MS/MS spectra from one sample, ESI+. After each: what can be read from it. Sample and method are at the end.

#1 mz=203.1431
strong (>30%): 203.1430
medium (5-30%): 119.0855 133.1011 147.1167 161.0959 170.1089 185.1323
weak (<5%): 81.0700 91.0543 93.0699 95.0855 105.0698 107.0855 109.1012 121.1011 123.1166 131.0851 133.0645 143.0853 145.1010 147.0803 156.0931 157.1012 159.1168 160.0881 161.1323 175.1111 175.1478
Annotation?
Composition C14H19O+; not identified further. tR 625 s.
Peaks: 203.1430 precursor; 185.1323 C14H17+ loss of H2O; 175.1111 C12H15O+ loss of C2H4; 170.1089 C13H14+•; 161.1323 C12H17+ loss of C2H2O; 161.0959 C11H13O+ loss of C3H6; 159.1168 C12H15+ loss of C2H4O; 157.1012 C12H13+ loss of C2H6O; 147.1167 C11H15+ loss of C3H4O; 145.1010 C11H13+ loss of C3H6O; 143.0853 C11H11+ loss of C3H8O; 123.1166 C9H15+ loss of C5H4O; 119.0855 C9H11+ loss of C5H8O; 109.1012 C8H13+ loss of C6H6O; 107.0855 C8H11+ loss of C6H8O; 105.0698 C8H9+ loss of C6H10O; 95.0855 C7H11+; 93.0699 C7H9+; 91.0543 C7H7+; 81.0700 C6H9+

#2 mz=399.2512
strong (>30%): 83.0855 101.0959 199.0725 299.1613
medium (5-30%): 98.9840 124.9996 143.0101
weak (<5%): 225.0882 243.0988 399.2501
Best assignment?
Tri(butoxyethyl)phosphate, C18H39O7P, [M+H]+, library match (level 2). SMILES C(COP(=O)(OCCOCCCC)OCCOCCCC)OCCCC A positional isomer or stereoisomer could give the same spectrum. (Organic acids and derivatives > Organic phosphoric acids and derivatives). tR 626 s.
Peaks: 399.2501 precursor; 299.1613 C12H28O6P+; 243.0988 C8H20O6P+; 225.0882 C8H18O5P+; 199.0725 C6H16O5P+; 143.0101 C2H8O5P+; 124.9996 C2H6O4P+; 101.0959 C6H13O+; 98.9840 H4O4P+; 83.0855 C6H11+

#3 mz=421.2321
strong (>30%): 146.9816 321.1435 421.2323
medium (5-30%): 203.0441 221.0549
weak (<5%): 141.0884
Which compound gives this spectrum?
Likely formula C18H39O7P ([M+Na]+, ion C18H39NaO7P+). Class: Organic phosphoric acids and derivatives. tR 626 s.
Peaks: 421.2323 precursor; 321.1435 C12H27NaO6P+; 221.0549 C6H15NaO5P+; 203.0441 C6H13NaO4P+; 146.9816 C2H5NaO4P+; 141.0884 C6H14NaO2+
Ranked candidates for C18H39O7P [M+Na]+: 17% Tri(butoxyethyl)phosphate, CCCCOCCOP(=O)(OCCOCCCC)OCCOCCCC; 83% none of these

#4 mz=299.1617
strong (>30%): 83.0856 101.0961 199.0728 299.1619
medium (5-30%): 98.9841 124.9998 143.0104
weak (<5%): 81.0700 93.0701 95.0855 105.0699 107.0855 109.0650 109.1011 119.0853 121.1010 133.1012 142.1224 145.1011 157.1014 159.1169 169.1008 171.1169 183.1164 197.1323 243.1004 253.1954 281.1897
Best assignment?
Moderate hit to Bis(2-butoxyethyl) hydrogen phosphate, CCCCOCCOP(=O)(O)OCCOCCCC; C12H27O6P as [M+H]+. The formula is firmer than the structure. Possibly an in-source product of scan 2. tR 626 s.
Peaks: 299.1619 precursor; 199.0728 C6H16O5P+; 143.0104 C2H8O5P+; 101.0961 C6H13O+; 98.9841 H4O4P+; 83.0856 C6H11+

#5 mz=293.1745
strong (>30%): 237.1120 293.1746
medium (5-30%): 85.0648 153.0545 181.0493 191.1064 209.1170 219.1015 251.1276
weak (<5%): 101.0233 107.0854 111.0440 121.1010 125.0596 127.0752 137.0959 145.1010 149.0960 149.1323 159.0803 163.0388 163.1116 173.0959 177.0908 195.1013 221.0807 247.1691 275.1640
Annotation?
Composition C17H25O4+; not identified further. tR 628 s.
Peaks: 293.1746 precursor; 251.1276 C14H19O4+ loss of C3H6; 237.1120 C13H17O4+ loss of C4H8; 219.1015 C13H15O3+ loss of C4H10O; 209.1170 C12H17O3+ loss of C5H8O; 195.1013 C11H15O3+ loss of C6H10O; 191.1064 C12H15O2+; 181.0493 C9H9O4+; 173.0959 C12H13O+; 163.1116 C11H15O+; 159.0803 C11H11O+; 153.0545 C8H9O3+; 149.1323 C11H17+; 149.0960 C10H13O+; 111.0440 C6H7O2+; 107.0854 C8H11+; 85.0648 C5H9O+

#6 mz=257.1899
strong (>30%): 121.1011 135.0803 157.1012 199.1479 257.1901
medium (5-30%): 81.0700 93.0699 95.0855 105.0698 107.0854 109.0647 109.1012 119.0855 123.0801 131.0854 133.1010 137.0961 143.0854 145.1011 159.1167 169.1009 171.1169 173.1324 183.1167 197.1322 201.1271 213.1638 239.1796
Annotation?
Composition C18H25O+; not identified further. Class: Prenol lipids. tR 629 s.
Peaks: 257.1901 precursor; 239.1796 C18H23+ loss of H2O; 213.1638 C16H21+ loss of C2H4O; 201.1271 C14H17O+ loss of C4H8; 199.1479 C15H19+ loss of C3H6O; 197.1322 C15H17+ loss of C3H8O; 183.1167 C14H15+ loss of C4H10O; 173.1324 C13H17+ loss of C5H8O; 171.1169 C13H15+ loss of C5H10O; 169.1009 C13H13+ loss of C5H12O; 159.1167 C12H15+ loss of C6H10O; 157.1012 C12H13+; 145.1011 C11H13+; 143.0854 C11H11+; 137.0961 C9H13O+; 131.0854 C10H11+; 119.0855 C9H11+; 109.1012 C8H13+; 109.0647 C7H9O+; 107.0854 C8H11+; 105.0698 C8H9+; 95.0855 C7H11+; 93.0699 C7H9+; 81.0700 C6H9+

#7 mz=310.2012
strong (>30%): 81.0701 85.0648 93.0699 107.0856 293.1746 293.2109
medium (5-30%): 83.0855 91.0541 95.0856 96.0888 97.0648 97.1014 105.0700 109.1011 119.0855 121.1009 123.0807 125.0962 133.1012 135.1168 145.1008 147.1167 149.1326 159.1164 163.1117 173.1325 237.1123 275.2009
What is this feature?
Likely formula C17H24O4 ([M+NH4]+, ion C17H28NO4+). tR 630 s.
Peaks: 293.1746 C17H25O4+ loss of NH3; 237.1123 C13H17O4+ loss of C4H11N; 173.1325 C13H17+; 163.1117 C11H15O+; 159.1164 C12H15+; 149.1326 C11H17+; 147.1167 C11H15+; 145.1008 C11H13+; 135.1168 C10H15+; 125.0962 C8H13O+; 119.0855 C9H11+; 109.1011 C8H13+; 107.0856 C8H11+; 105.0700 C8H9+; 97.1014 C7H13+; 97.0648 C6H9O+; 95.0856 C7H11+; 93.0699 C7H9+; 91.0541 C7H7+; 85.0648 C5H9O+; 83.0855 C6H11+; 81.0701 C6H9+

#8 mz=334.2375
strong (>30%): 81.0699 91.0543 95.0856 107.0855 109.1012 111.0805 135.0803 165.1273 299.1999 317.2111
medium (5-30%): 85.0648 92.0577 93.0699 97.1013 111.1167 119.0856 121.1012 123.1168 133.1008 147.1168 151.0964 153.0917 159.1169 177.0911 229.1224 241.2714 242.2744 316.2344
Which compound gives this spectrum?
Composition C20H32NO3+; not identified further. tR 631 s.
Peaks: 317.2111 C20H29O3+ loss of NH3; 299.1999 C20H27O2+ loss of H2O + NH3; 177.0911 C11H13O2+; 165.1273 C11H17O+; 159.1169 C12H15+; 153.0917 C9H13O2+; 147.1168 C11H15+; 123.1168 C9H15+; 119.0856 C9H11+; 111.1167 C8H15+; 111.0805 C7H11O+; 109.1012 C8H13+; 107.0855 C8H11+; 97.1013 C7H13+; 95.0856 C7H11+; 93.0699 C7H9+; 91.0543 C7H7+; 85.0648 C5H9O+; 81.0699 C6H9+

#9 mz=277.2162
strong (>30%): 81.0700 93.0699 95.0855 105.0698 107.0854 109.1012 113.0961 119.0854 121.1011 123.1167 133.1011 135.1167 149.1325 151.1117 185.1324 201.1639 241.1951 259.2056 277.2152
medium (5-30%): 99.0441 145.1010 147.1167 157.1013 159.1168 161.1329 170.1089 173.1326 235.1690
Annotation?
Composition C18H29O2+; not identified further. tR 631 s.
Peaks: 277.2152 precursor; 259.2056 C18H27O+ loss of H2O; 241.1951 C18H25+ loss of 2 H2O; 235.1690 C15H23O2+ loss of C3H6; 201.1639 C15H21+ loss of C3H8O2; 173.1326 C13H17+; 161.1329 C12H17+; 159.1168 C12H15+; 151.1117 C10H15O+; 149.1325 C11H17+; 147.1167 C11H15+; 145.1010 C11H13+; 135.1167 C10H15+; 123.1167 C9H15+; 119.0854 C9H11+; 113.0961 C7H13O+; 109.1012 C8H13+; 107.0854 C8H11+; 105.0698 C8H9+; 99.0441 C5H7O2+; 95.0855 C7H11+; 93.0699 C7H9+; 81.0700 C6H9+

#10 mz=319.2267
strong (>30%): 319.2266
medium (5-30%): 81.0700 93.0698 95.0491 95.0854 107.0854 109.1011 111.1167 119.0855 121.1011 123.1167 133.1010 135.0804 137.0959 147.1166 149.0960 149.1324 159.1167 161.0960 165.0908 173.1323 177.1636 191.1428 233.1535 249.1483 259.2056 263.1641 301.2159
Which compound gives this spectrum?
Composition C20H31O3+; not identified further. tR 632 s.
Peaks: 319.2266 precursor; 301.2159 C20H29O2+ loss of H2O; 263.1641 C16H23O3+ loss of C4H8; 259.2056 C18H27O+ loss of C2H4O2; 249.1483 C15H21O3+ loss of C5H10; 233.1535 C15H21O2+ loss of C5H10O; 191.1428 C13H19O+; 177.1636 C13H21+; 173.1323 C13H17+; 165.0908 C10H13O2+; 161.0960 C11H13O+; 159.1167 C12H15+; 149.1324 C11H17+; 149.0960 C10H13O+; 147.1166 C11H15+; 137.0959 C9H13O+; 123.1167 C9H15+; 119.0855 C9H11+; 111.1167 C8H15+; 109.1011 C8H13+; 107.0854 C8H11+; 95.0854 C7H11+; 95.0491 C6H7O+; 93.0698 C7H9+; 81.0700 C6H9+

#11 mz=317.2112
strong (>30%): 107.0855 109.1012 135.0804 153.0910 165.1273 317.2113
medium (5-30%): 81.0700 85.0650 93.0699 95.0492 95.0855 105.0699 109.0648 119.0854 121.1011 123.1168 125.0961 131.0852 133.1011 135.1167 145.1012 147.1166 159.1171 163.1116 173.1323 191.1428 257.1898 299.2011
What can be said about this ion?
Composition C20H29O3+; not identified further. May be an in-source fragment of scan 8. tR 633 s.
Peaks: 317.2113 precursor; 299.2011 C20H27O2+ loss of H2O; 257.1898 C18H25O+ loss of C2H4O2; 191.1428 C13H19O+; 173.1323 C13H17+; 165.1273 C11H17O+; 163.1116 C11H15O+; 159.1171 C12H15+; 153.0910 C9H13O2+; 147.1166 C11H15+; 145.1012 C11H13+; 135.1167 C10H15+; 131.0852 C10H11+; 125.0961 C8H13O+; 123.1168 C9H15+; 119.0854 C9H11+; 109.1012 C8H13+; 109.0648 C7H9O+; 107.0855 C8H11+; 105.0699 C8H9+; 95.0855 C7H11+; 95.0492 C6H7O+; 93.0699 C7H9+; 85.0650 C5H9O+; 81.0700 C6H9+

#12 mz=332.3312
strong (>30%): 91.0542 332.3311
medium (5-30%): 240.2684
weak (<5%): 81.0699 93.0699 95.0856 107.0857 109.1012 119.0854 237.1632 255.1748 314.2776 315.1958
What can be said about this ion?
[M]+ of C23H42N: Benzyl-dimethyl-tetradecylammonium, CCCCCCCCCCCCCC[N+](C)(C)Cc1ccccc1, or an isomer much like it. tR 636 s.
Peaks: 332.3311 precursor; 240.2684 C16H34N+ loss of C7H8; 119.0854 C9H11+; 109.1012 C8H13+; 95.0856 C7H11+; 91.0542 C7H7+; 81.0699 C6H9+
Ranked candidates for C23H42N [M]+: 95% Benzyl-dimethyl-tetradecylammonium, CCCCCCCCCCCCCC[N+](C)(C)Cc1ccccc1; 5% none of these

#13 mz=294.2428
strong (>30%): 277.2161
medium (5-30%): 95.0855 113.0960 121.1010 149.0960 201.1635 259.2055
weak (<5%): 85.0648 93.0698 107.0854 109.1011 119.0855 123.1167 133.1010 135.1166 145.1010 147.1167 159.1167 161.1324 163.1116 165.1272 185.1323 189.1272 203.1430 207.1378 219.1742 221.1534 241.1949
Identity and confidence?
Likely formula C18H28O2 ([M+NH4]+, ion C18H32NO2+). tR 636 s.
Peaks: 277.2161 C18H29O2+ loss of NH3; 259.2055 C18H27O+ loss of H2O + NH3; 201.1635 C15H21+ loss of C3H11NO2; 149.0960 C10H13O+; 113.0960 C7H13O+; 95.0855 C7H11+; 85.0648 C5H9O+

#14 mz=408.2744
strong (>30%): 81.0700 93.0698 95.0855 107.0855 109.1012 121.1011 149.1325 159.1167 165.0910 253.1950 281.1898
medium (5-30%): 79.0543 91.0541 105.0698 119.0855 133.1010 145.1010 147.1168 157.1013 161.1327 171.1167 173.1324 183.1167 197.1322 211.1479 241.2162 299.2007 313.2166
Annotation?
Composition C23H38NO5+; not identified further. tR 637 s.
Peaks: 313.2166 C21H29O2+ loss of C2H9NO3; 299.2007 C20H27O2+; 281.1898 C20H25O+; 241.2162 C15H29O2+; 211.1479 C16H19+; 197.1322 C15H17+; 183.1167 C14H15+; 173.1324 C13H17+; 171.1167 C13H15+; 165.0910 C10H13O2+; 161.1327 C12H17+; 159.1167 C12H15+; 157.1013 C12H13+; 149.1325 C11H17+; 147.1168 C11H15+; 145.1010 C11H13+; 119.0855 C9H11+; 109.1012 C8H13+; 107.0855 C8H11+; 105.0698 C8H9+; 95.0855 C7H11+; 93.0698 C7H9+; 91.0541 C7H7+; 81.0700 C6H9+; 79.0543 C6H7+

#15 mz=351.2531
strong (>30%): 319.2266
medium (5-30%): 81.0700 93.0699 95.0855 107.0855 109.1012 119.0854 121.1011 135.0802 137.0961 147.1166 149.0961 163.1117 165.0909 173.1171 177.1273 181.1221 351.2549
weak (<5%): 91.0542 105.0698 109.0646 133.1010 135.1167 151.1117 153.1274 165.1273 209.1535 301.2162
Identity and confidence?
Likely formula C21H34O4 ([M+H]+, ion C21H35O4+). tR 637 s.
Peaks: 351.2549 precursor; 319.2266 C20H31O3+ loss of CH4O; 301.2162 C20H29O2+ loss of CH6O2; 181.1221 C11H17O2+; 177.1273 C12H17O+; 173.1171 C9H17O3+; 165.1273 C11H17O+; 165.0909 C10H13O2+; 163.1117 C11H15O+; 153.1274 C10H17O+; 149.0961 C10H13O+; 147.1166 C11H15+; 137.0961 C9H13O+; 135.1167 C10H15+; 119.0854 C9H11+; 109.1012 C8H13+; 109.0646 C7H9O+; 107.0855 C8H11+; 105.0698 C8H9+; 95.0855 C7H11+; 93.0699 C7H9+; 81.0700 C6H9+

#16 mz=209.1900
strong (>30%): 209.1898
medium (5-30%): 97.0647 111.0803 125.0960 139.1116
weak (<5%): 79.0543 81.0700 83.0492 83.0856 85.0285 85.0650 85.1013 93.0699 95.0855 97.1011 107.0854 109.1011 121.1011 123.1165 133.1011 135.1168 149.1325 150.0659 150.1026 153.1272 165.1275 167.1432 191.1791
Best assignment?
Composition C14H25O+; not identified further. tR 638 s.
Peaks: 209.1898 precursor; 191.1791 C14H23+ loss of H2O; 165.1275 C11H17O+ loss of C3H8; 153.1272 C10H17O+ loss of C4H8; 149.1325 C11H17+ loss of C3H8O; 139.1116 C9H15O+ loss of C5H10; 135.1168 C10H15+ loss of C4H10O; 125.0960 C8H13O+ loss of C6H12; 123.1165 C9H15+ loss of C5H10O; 111.0803 C7H11O+ loss of C7H14; 109.1011 C8H13+; 107.0854 C8H11+; 97.1011 C7H13+; 97.0647 C6H9O+; 95.0855 C7H11+; 93.0699 C7H9+; 85.1013 C6H13+; 83.0856 C6H11+; 83.0492 C5H7O+; 81.0700 C6H9+; 79.0543 C6H7+

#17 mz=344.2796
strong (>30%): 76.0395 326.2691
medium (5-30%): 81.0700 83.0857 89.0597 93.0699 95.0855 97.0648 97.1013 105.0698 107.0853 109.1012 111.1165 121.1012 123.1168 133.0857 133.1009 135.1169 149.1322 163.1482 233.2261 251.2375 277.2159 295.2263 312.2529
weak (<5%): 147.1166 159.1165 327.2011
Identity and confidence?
Composition C19H38NO4+; not identified further. Class: Carboxylic acids and derivatives. tR 640 s.
Peaks: 326.2691 C19H36NO3+ loss of H2O; 312.2529 C18H34NO3+ loss of CH4O; 295.2263 C18H31O3+ loss of CH7NO; 277.2159 C18H29O2+ loss of CH9NO2; 251.2375 C17H31O+ loss of C2H7NO3; 233.2261 C17H29+; 163.1482 C12H19+; 159.1165 C12H15+; 149.1322 C11H17+; 147.1166 C11H15+; 135.1169 C10H15+; 123.1168 C9H15+; 111.1165 C8H15+; 109.1012 C8H13+; 107.0853 C8H11+; 105.0698 C8H9+; 97.1013 C7H13+; 97.0648 C6H9O+; 95.0855 C7H11+; 93.0699 C7H9+; 83.0857 C6H11+; 81.0700 C6H9+; 76.0395 C2H6NO2+

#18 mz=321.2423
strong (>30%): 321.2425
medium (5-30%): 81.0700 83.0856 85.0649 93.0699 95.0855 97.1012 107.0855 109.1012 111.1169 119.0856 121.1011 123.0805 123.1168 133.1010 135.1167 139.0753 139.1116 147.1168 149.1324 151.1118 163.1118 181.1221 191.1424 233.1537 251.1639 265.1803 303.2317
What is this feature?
Composition C20H33O3+; not identified further. tR 641 s.
Peaks: 321.2425 precursor; 303.2317 C20H31O2+ loss of H2O; 265.1803 C16H25O3+ loss of C4H8; 251.1639 C15H23O3+ loss of C5H10; 233.1537 C15H21O2+ loss of C5H12O; 191.1424 C13H19O+; 181.1221 C11H17O2+; 163.1118 C11H15O+; 151.1118 C10H15O+; 149.1324 C11H17+; 147.1168 C11H15+; 139.1116 C9H15O+; 139.0753 C8H11O2+; 135.1167 C10H15+; 123.1168 C9H15+; 119.0856 C9H11+; 111.1169 C8H15+; 109.1012 C8H13+; 107.0855 C8H11+; 97.1012 C7H13+; 95.0855 C7H11+; 93.0699 C7H9+; 85.0649 C5H9O+; 83.0856 C6H11+; 81.0700 C6H9+

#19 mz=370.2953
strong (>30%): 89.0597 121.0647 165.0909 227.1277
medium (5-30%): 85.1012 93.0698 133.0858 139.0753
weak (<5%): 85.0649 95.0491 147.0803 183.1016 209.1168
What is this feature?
Likely formula C21H36O4 ([M+NH4]+, ion C21H40NO4+). tR 644 s.
Peaks: 227.1277 C12H19O4+; 165.0909 C10H13O2+; 139.0753 C8H11O2+; 121.0647 C8H9O+; 93.0698 C7H9+; 85.1012 C6H13+
Ranked candidates for C21H36O4 [M+NH4]+: 29% CCCCCCC(C)(C)c1ccc(OCCOCCOCCO)cc1; 71% none of these

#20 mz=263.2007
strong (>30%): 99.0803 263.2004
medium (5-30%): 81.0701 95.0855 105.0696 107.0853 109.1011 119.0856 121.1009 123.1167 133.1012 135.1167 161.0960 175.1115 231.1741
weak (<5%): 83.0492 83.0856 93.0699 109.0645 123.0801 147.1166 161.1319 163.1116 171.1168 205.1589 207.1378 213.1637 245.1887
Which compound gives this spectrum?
Composition C17H27O2+; not identified further. tR 645 s.
Peaks: 263.2004 precursor; 231.1741 C16H23O+ loss of CH4O; 213.1637 C16H21+ loss of CH6O2; 207.1378 C13H19O2+ loss of C4H8; 205.1589 C14H21O+ loss of C3H6O; 175.1115 C12H15O+ loss of C5H12O; 163.1116 C11H15O+; 161.1319 C12H17+; 161.0960 C11H13O+; 147.1166 C11H15+; 135.1167 C10H15+; 123.1167 C9H15+; 119.0856 C9H11+; 109.1011 C8H13+; 109.0645 C7H9O+; 107.0853 C8H11+; 105.0696 C8H9+; 99.0803 C6H11O+; 95.0855 C7H11+; 93.0699 C7H9+; 83.0856 C6H11+; 83.0492 C5H7O+; 81.0701 C6H9+

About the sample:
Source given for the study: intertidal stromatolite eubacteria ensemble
Instrument: Q Exactive
Sample metadata: site: S8; method: C18 reverse phase, positive ESI, Q Exactive; setting: stromatolite barrage pool; material: pool water (dissolved organic matter)
Data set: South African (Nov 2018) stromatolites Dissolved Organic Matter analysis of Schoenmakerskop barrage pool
